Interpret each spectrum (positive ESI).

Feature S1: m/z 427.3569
95.086 | 4; 145.101 | 6 (C11H13+); 147.081 | 4 (C10H11O+); 173.096 | 100 (C12H13O+); 174.099 | 11; 175.112 | 22 (C12H15O+); 187.112 | 5 (C13H15O+); 191.107 | 78 (C12H15O2+)
192.110 | 8; 201.127 | 4 (C14H17O+); 213.128 | 5 (C15H17O+); 215.143 | 4 (C15H19O+); 227.144 | 4 (C16H19O+); 241.159 | 4 (C17H21O+); 409.346 | 13 (C29H45O+ loss of H2O); 410.351 | 3
427.357 | 51 (precursor)
Interpretation: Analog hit: Ergosterol peroxide | CC(C)C(C)C=CC(C)C1CCC2C1(C)CCC1C23C=CC2(CC(O)CCC12C)OO3 | [M+H-H2O]+ | delta +16.0313 | +CH4. Ion formula C29H47O2+. Treat the relationship as a lead only. Retention 18.0 min.

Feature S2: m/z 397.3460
81.070 | 10 (C6H9+); 95.085 | 11 (C7H11+); 157.101 | 23 (C12H13+); 159.117 | 16 (C12H15+); 169.101 | 11 (C13H13+); 171.116 | 11 (C13H15+); 183.116 | 20 (C14H15+); 185.132 | 15 (C14H17+)
197.132 | 18 (C15H17+); 199.147 | 16; 211.148 | 28 (C16H19+); 213.164 | 18 (C16H21+); 225.163 | 14 (C17H21+); 239.178 | 10; 253.196 | 11 (C19H25+); 379.335 | 42 (C28H43+ loss of H2O)
380.337 | 11; 397.345 | 100 (precursor)
Interpretation: Ion formula C28H45O+; adduct and structure open. Likely class: Steroids and steroid derivatives. Confidence 1.00. Retention 18.1 min.

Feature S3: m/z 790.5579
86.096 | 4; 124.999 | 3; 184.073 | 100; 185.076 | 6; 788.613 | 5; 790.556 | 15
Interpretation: C42H81NO10P+; most likely C42H80NO10P as [M+H]+. No structure assigned. Likely class: Glycerophospholipids. Confidence 0.94. Retention 18.3 min.

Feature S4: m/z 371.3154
83.049 | 6 (C5H7O+); 101.059 | 35 (C5H9O2+); 111.044 | 29 (C6H7O2+); 129.055 | 100 (C6H9O3+); 130.057 | 5; 147.065 | 27 (C6H11O4+); 241.180 | 6 (C14H25O3+ from *C(=O)CCCCC(=O)OCC(CC)CCCC)
Interpretation: Di(2-ethylhexyl) adipate, C22H42O4, [M+H]+, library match (level 2). SMILES CCCCC(CC)COC(=O)CCCCC(=O)OCC(CC)CCCC. Compound class: Lipids and lipid-like molecules / Fatty Acyls. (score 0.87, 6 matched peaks). Retention 18.5 min.

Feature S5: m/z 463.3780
81.070 | 9 (C6H9+); 83.086 | 9 (C6H11+); 85.102 | 8 (C6H13+); 95.086 | 11 (C7H11+); 97.101 | 12 (C7H13+); 109.065 | 11 (C7H9O+); 109.101 | 8 (C8H13+); 123.081 | 8 (C8H11O+)
125.060 | 21 (C7H9O2+); 127.076 | 28 (C7H11O2+); 137.060 | 10 (C8H9O2+); 139.075 | 100 (C8H11O2+); 140.079 | 8; 151.075 | 9 (C9H11O2+); 177.091 | 12 (C11H13O2+); 445.368 | 33 (C29H49O3+ loss of H2O)
446.371 | 10; 463.378 | 99 (precursor)
Interpretation: Ion formula C29H51O4+; adduct and structure open. Confidence 0.99. Retention 19.1 min.

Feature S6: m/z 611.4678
79.054 | 11 (C6H7+); 81.070 | 20 (C6H9+); 91.055 | 12 (C7H7+); 93.070 | 14 (C7H9+); 95.086 | 19 (C7H11+); 107.085 | 13 (C8H11+); 119.085 | 11 (C9H11+); 121.100 | 13 (C9H13+)
147.117 | 15 (C11H15+); 149.132 | 11 (C11H17+); 159.116 | 12 (C12H15+); 161.133 | 12 (C12H17+); 173.132 | 13 (C13H17+); 175.148 | 11 (C13H19+); 259.205 | 17 (C18H27O+); 333.241 | 21 (C21H33O3+)
335.258 | 26 (C21H35O3+); 611.466 | 100 (precursor)
Interpretation: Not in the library, but it fragments like DG 36:6 offset by -2.0157 = -H2. That gives C39H62O5 ([M+H]+). Treat the relationship as a lead only. Retention 19.3 min.

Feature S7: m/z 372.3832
71.085 | 1 (C5H11+); 74.060 | 23 (C3H8NO+); 75.064 | 1; 85.101 | 2 (C6H13+); 92.070 | 1 (C3H10NO2+); 354.373 | 1; 372.383 | 100 (precursor)
Interpretation: C23H50NO2+; most likely C23H49NO2 as [M+H]+. No structure assigned. Confidence 0.99. Retention 19.9 min.

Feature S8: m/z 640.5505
81.070 | 6 (C6H9+); 83.086 | 5 (C6H11+); 85.029 | 92 (C4H5O2+); 86.032 | 3; 95.086 | 10 (C7H11+); 97.101 | 7 (C7H13+); 99.044 | 21 (C5H7O2+); 109.101 | 8 (C8H13+)
121.101 | 4; 144.102 | 10; 177.163 | 9 (C13H21+); 193.158 | 4 (C13H21O+); 195.174 | 8 (C13H23O+); 285.279 | 5 (C18H37O2+); 295.190 | 7 (C17H27O4+); 297.206 | 13 (C17H29O4+)
638.534 | 33; 640.549 | 100 (precursor)
Interpretation: Formula only (level 4): ion C38H74NO6+; adduct uncertain. Retention 20.5 min.

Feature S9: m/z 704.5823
81.070 | 10 (C6H9+); 85.029 | 67 (C4H5O2+); 91.054 | 5 (C7H7+); 93.070 | 10 (C7H9+); 95.086 | 17 (C7H11+); 105.070 | 4 (C8H9+); 107.086 | 9 (C8H11+); 109.101 | 8 (C8H13+)
119.086 | 6 (C9H11+); 121.101 | 10 (C9H13+); 123.117 | 5 (C9H15+); 133.101 | 7 (C10H13+); 135.117 | 6 (C10H15+); 144.102 | 17; 145.102 | 4; 157.049 | 9 (C7H9O4+)
702.565 | 41; 704.580 | 100 (precursor)
Interpretation: Formula only (level 4): ion C43H78NO6+; adduct uncertain. Retention 20.6 min.

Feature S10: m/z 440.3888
81.070 | 14 (C6H9+); 93.070 | 6 (C7H9+); 95.086 | 5 (C7H11+); 97.101 | 5 (C7H13+); 109.102 | 7 (C8H13+); 440.388 | 100 (precursor)
Interpretation: Tentative composition C30H50NO+. Confidence 0.66. Retention 20.9 min.

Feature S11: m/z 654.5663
81.070 | 4 (C6H9+); 83.086 | 4 (C6H11+); 85.029 | 100 (C4H5O2+); 86.032 | 3; 95.086 | 13 (C7H11+); 97.102 | 5 (C7H13+); 109.101 | 9 (C8H13+); 123.117 | 4
144.102 | 13; 163.148 | 4; 165.163 | 11 (C12H21+); 189.164 | 5 (C14H21+); 207.174 | 13 (C14H23O+); 257.249 | 3; 311.222 | 3; 339.253 | 5 (C20H35O4+)
652.550 | 52; 654.565 | 92 (precursor)
Interpretation: Level 4: C39H76NO6+. Retention 21.0 min.

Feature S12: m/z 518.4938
79.055 | 5 (C6H7+); 81.070 | 6 (C6H9+); 94.066 | 12 (C6H8N+); 250.253 | 7 (C17H32N+); 262.253 | 100 (C18H32N+); 263.257 | 14; 280.264 | 13 (C18H34NO+); 518.492 | 41 (precursor)
Interpretation: C34H64NO2+; most likely C34H65NO3 as [M+H-H2O]+. No structure assigned. Likely class: Sphingolipids. Confidence 0.99. Retention 21.3 min.

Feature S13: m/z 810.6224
104.107 | 4; 144.102 | 7 (C7H14NO2+); 184.074 | 72; 196.073 | 5; 236.150 | 28 (C10H22NO5+); 504.370 | 6 (C30H50NO5+); 522.380 | 33 (C30H52NO6+); 523.383 | 10
524.394 | 17 (C30H54NO6+); 808.612 | 11; 810.624 | 100 (precursor)
Interpretation: [M+H]+ of DGTS 40:7, C50H83NO7 (rule-based lipid annotation). Retention 21.9 min.

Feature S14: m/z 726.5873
86.097 | 5 (C5H12N+); 104.107 | 86 (C5H14NO+); 105.112 | 5; 132.102 | 27 (C6H14NO2+); 178.108 | 7 (C7H16NO4+); 184.073 | 3; 726.588 | 100 (precursor)
Interpretation: Tentative composition C42H80NO8+. Retention 22.2 min.

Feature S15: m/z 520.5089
82.066 | 3; 137.060 | 18 (C8H9O2+); 252.269 | 10 (C17H34N+); 264.269 | 100 (C18H34N+); 265.272 | 16; 277.179 | 22; 278.183 | 4; 282.280 | 13 (C18H36NO+)
502.496 | 4; 520.508 | 33 (precursor)
Interpretation: Ion formula C34H66NO2+; adduct and structure open. Likely class: Sphingolipids. Confidence 1.00. Retention 22.2 min.

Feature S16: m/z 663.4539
383.142 | 19 (C22H24O4P+); 384.146 | 4; 439.205 | 64 (C26H32O4P+); 440.207 | 16; 495.267 | 85 (C30H40O4P+); 496.272 | 25; 497.273 | 4; 551.328 | 15 (C34H48O4P+)
552.337 | 5; 607.393 | 26 (C38H56O4P+ loss of C4H8); 608.394 | 9; 663.454 | 100 (precursor)
Interpretation: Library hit: Tris(2,4-di-tert-butylphenyl)phosphate; C42H63O4P; [M+H]+; c1cc(C(C)(C)C)cc(C(C)(C)C)c1OP(=O)(Oc1ccc(C(C)(C)C)cc1C(C)(C)C)Oc1ccc(C(C)(C)C)cc1C(C)(C)C. Class: Organic acids and derivatives / Organic phosphoric acids and derivatives. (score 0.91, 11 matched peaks). Retention 22.6 min.

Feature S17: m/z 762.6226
101.071 | 100; 102.074 | 4; 104.107 | 29; 132.103 | 8 (C6H14NO2+); 144.103 | 3; 236.150 | 14 (C10H22NO5+); 474.379 | 5 (C26H52NO6+); 498.380 | 5 (C28H52NO6+)
759.634 | 3; 760.608 | 30; 762.623 | 35 (precursor)
Interpretation: Fragments are those of a DGTS or DGTA betaine lipid. Mass fits DGTS 36:3, C46H83NO7, as [M+H]+. Retention 22.7 min.

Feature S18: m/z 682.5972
81.070 | 3; 83.086 | 3; 85.029 | 100 (C4H5O2+); 85.101 | 4 (C6H13+); 86.032 | 5; 95.086 | 5 (C7H11+); 97.102 | 4; 109.101 | 4 (C8H13+)
123.117 | 3; 144.102 | 11; 219.211 | 3; 237.222 | 5 (C16H29O+); 285.279 | 5 (C18H37O2+); 339.254 | 11 (C20H35O4+); 367.285 | 4 (C22H39O4+); 398.327 | 3
682.598 | 96 (precursor)
Interpretation: Formula only (level 4): ion C41H80NO6+; adduct uncertain. Retention 22.8 min.

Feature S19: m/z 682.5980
83.086 | 3; 85.029 | 81 (C4H5O2+); 85.101 | 3; 86.032 | 3; 95.086 | 4 (C7H11+); 97.102 | 3; 109.102 | 3 (C8H13+); 144.102 | 8
237.222 | 3; 285.279 | 3; 339.254 | 7 (C20H35O4+); 367.285 | 3; 682.598 | 100 (precursor)
Interpretation: Formula only (level 4): ion C41H80NO6+; adduct uncertain. Retention 23.2 min.

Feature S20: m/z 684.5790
85.029 | 67 (C4H5O2+); 86.032 | 3; 95.086 | 6 (C7H11+); 109.101 | 3 (C8H13+); 144.102 | 13 (C7H14NO2+); 162.112 | 3 (C7H16NO3+); 184.074 | 3; 236.150 | 47 (C10H22NO5+)
237.153 | 5; 339.256 | 4; 428.339 | 7 (C24H46NO5+); 446.348 | 46 (C24H48NO6+); 447.353 | 11; 456.369 | 5 (C26H50NO5+); 474.380 | 19 (C26H52NO6+); 475.384 | 5
682.598 | 65; 684.579 | 100 (precursor)
Interpretation: [M+H]+ of DGTS 30:0, C40H77NO7 (rule-based lipid annotation). Retention 23.7 min.

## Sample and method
Organism: Orbicella faveolata
Instrument: impact II
Preparation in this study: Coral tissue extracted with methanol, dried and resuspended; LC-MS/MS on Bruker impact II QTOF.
Sample: treatment: amoxicillin and epoxy; time: Winter; material: coral tissue extract; health: healthy (SCTLD absent); setting: ECA
Study: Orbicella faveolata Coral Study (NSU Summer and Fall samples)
